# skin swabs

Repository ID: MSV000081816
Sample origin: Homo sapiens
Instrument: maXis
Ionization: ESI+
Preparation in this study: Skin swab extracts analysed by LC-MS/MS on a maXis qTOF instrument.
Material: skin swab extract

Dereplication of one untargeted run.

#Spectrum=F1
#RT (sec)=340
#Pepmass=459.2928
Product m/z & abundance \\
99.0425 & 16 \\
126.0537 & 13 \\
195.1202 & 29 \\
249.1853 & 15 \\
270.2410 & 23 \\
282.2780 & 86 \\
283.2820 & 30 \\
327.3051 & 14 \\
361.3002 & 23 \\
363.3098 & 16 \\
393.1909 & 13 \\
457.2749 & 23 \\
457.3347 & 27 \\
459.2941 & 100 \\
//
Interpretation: Unassigned.

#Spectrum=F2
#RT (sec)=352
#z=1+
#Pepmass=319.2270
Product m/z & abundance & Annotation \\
119.0838 & 3 & C9H11+ \\
165.1251 & 3 &  \\
179.1039 & 4 &  \\
189.1271 & 3 & C13H17O+ \\
199.1493 & 4 & C15H19+ \\
201.1639 & 3 & C15H21+ \\
255.2101 & 13 & C19H27+ loss of CH2O2 + H2O \\
257.2253 & 4 & C19H29+ loss of CH2O3 \\
273.2215 & 14 & C19H29O+ loss of CH2O2 \\
275.2346 & 3 & C19H31O+ loss of CO2 \\
301.2173 & 9 & C20H29O2+ loss of H2O \\
303.2287 & 6 &  \\
308.6653 & 3 &  \\
319.2264 & 100 & precursor \\
//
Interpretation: Composition C20H31O3+; not identified further.

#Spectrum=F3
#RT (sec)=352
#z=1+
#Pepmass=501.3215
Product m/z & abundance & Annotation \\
187.1483 & 40 & C14H19+ \\
189.1621 & 10 & C14H21+ \\
395.2933 & 12 & C27H39O2+ \\
407.3390 & 11 &  \\
409.3090 & 45 & C28H41O2+ loss of C2H4O4 \\
410.3148 & 17 &  \\
411.3219 & 9 & C28H43O2+ loss of C2H2O4 \\
413.3042 & 24 & C27H41O3+ loss of C3H4O3 \\
419.2944 & 12 & C29H39O2+ loss of CH6O4 \\
424.3604 & 12 &  \\
437.3045 & 19 & C29H41O3+ loss of CH2O2 + H2O \\
455.3148 & 15 & C29H43O4+ loss of CH2O2 \\
483.3078 & 9 & C30H43O5+ loss of H2O \\
501.3220 & 100 & precursor \\
//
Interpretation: Composition C30H45O6+; not identified further.

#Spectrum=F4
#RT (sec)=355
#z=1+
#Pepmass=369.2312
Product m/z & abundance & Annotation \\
85.1010 & 100 & C6H13+ \\
98.9805 & 10 &  \\
99.1154 & 60 & C7H15+ \\
107.0690 & 48 & C4H11O3+ \\
113.0962 & 16 & C7H13O+ \\
113.1309 & 64 & C8H17+ \\
127.1452 & 21 &  \\
127.1621 & 10 &  \\
187.0331 & 19 &  \\
289.2682 & 22 &  \\
293.1934 & 11 & C14H29O6+ loss of C3H8S \\
335.2205 & 10 &  \\
367.2491 & 15 &  \\
369.2321 & 21 & precursor \\
//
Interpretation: Likely formula C17H36O6S ([M+H]+, ion C17H37O6S+). Class: Organic sulfuric acids and derivatives.
Candidates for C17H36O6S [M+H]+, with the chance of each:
  2-(2-tridecoxyethoxy)ethyl hydrogen sulfate, CCCCCCCCCCCCCOCCOCCOS(=O)(=O)O: 27%
  2-(2-tridecan-2-yloxyethoxy)ethyl hydrogen sulfate, CCCCCCCCCCCC(C)OCCOCCOS(=O)(=O)O: 7%
  other: 66%

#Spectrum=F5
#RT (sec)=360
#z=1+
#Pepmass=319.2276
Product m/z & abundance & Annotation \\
123.1160 & 3 & C9H15+ \\
163.1499 & 3 &  \\
173.1351 & 3 &  \\
185.1329 & 4 & C14H17+ \\
199.1457 & 3 & C15H19+ \\
217.1572 & 7 & C15H21O+ \\
217.1933 & 2 & C16H25+ \\
245.2245 & 2 & C18H29+ loss of C2H2O3 \\
255.2125 & 8 & C19H27+ loss of CH2O2 + H2O \\
263.1612 & 5 & C16H23O3+ loss of C4H8 \\
273.2220 & 17 & C19H29O+ loss of CH2O2 \\
301.2150 & 4 & C20H29O2+ loss of H2O \\
303.2263 & 3 &  \\
319.2248 & 100 & precursor \\
//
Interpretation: Composition C20H31O3+; not identified further.
